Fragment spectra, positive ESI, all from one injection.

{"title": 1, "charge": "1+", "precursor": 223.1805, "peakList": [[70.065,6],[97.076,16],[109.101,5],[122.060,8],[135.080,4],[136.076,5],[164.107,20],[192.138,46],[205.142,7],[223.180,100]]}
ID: Ion formula probably C13H23N2O+. Estimated probability 0.77. RT = 3.4 min.
Peaks:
223.180 C13H23N2O+ (precursor)
192.138 C12H18NO+
164.107 C10H14NO+
136.076 C8H10NO+
135.080 C9H11O+
122.060 C7H8NO+
109.101 C8H13+
97.076 C5H9N2+
70.065 C4H8N+

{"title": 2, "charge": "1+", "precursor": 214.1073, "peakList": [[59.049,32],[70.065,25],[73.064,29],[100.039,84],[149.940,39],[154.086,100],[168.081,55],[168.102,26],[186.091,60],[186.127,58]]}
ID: Ion formula C10H16NO4+; adduct and structure open. Estimated probability 0.99. RT = 3.4 min.
Peaks:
168.102 C9H14NO2+
154.086 C8H12NO2+
100.039 C4H6NO2+
73.064 C4H9O+
70.065 C4H8N+
59.049 C3H7O+

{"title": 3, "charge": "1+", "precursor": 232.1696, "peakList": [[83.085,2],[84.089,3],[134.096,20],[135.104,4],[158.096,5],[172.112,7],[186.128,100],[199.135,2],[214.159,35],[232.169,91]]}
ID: Ion formula C15H22NO+; adduct and structure open. Estimated probability 1.00. RT = 3.4 min.
Peaks:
232.169 C15H22NO+ (precursor)
214.159 C15H20N+
186.128 C13H16N+
172.112 C12H14N+
158.096 C11H12N+
134.096 C9H12N+

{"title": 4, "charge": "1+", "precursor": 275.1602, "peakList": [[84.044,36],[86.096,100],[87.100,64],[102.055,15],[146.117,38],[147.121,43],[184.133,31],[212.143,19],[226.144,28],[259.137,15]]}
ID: C12H23N2O5+; most likely C12H22N2O5 as [M+H]+. No structure assigned. Estimated probability 0.95. RT = 3.4 min.
Peaks:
184.133 C10H18NO2+
146.117 C7H16NO2+
102.055 C4H8NO2+
86.096 C5H12N+
84.044 C4H6NO+

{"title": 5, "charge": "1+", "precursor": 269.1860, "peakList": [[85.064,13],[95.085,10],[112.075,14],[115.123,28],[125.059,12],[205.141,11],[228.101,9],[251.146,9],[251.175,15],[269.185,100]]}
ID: Ion formula probably C14H25N2O3+. Estimated probability 0.60. RT = 3.4 min.
Peaks:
269.185 C14H25N2O3+ (precursor)
251.175 C14H23N2O2+
125.059 C7H9O2+
115.123 C6H15N2+
112.075 C6H10NO+
95.085 C7H11+
85.064 C5H9O+

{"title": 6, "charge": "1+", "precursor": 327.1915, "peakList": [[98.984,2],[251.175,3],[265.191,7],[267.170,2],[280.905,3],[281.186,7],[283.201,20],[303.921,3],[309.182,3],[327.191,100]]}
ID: Ion formula C16H27N2O5+; adduct and structure open. Estimated probability 0.98. RT = 3.4 min.
Peaks:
327.191 C16H27N2O5+ (precursor)
283.201 C15H27N2O3+
281.186 C15H25N2O3+
267.170 C14H23N2O3+
265.191 C15H25N2O2+
251.175 C14H23N2O2+

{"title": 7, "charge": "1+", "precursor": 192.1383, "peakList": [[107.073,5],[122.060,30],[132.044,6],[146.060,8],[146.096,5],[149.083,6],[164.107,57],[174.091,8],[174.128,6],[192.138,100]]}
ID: Ion formula C12H18NO+; adduct and structure open. Estimated probability 0.99. Co-elutes with scan 1, which gives this ion as a fragment: possibly formed in the source. RT = 3.4 min.
Peaks:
192.138 C12H18NO+ (precursor)
174.128 C12H16N+
164.107 C10H14NO+
149.083 C9H11NO+•
146.096 C10H12N+
122.060 C7H8NO+

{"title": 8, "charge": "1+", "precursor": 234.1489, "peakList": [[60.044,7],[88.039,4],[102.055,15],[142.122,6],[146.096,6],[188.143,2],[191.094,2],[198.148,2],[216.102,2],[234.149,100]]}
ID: Ion formula C14H20NO2+; adduct and structure open. Estimated probability 0.97. RT = 3.4 min.
Peaks:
234.149 C14H20NO2+ (precursor)
191.094 C11H13NO2+•
188.143 C13H18N+
146.096 C10H12N+
142.122 C8H16NO+
102.055 C4H8NO2+
88.039 C3H6NO2+
60.044 C2H6NO+

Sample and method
Acquired on: Orbitrap Fusion Lumos
Method: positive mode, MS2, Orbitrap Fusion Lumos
Material: algal extract
Project: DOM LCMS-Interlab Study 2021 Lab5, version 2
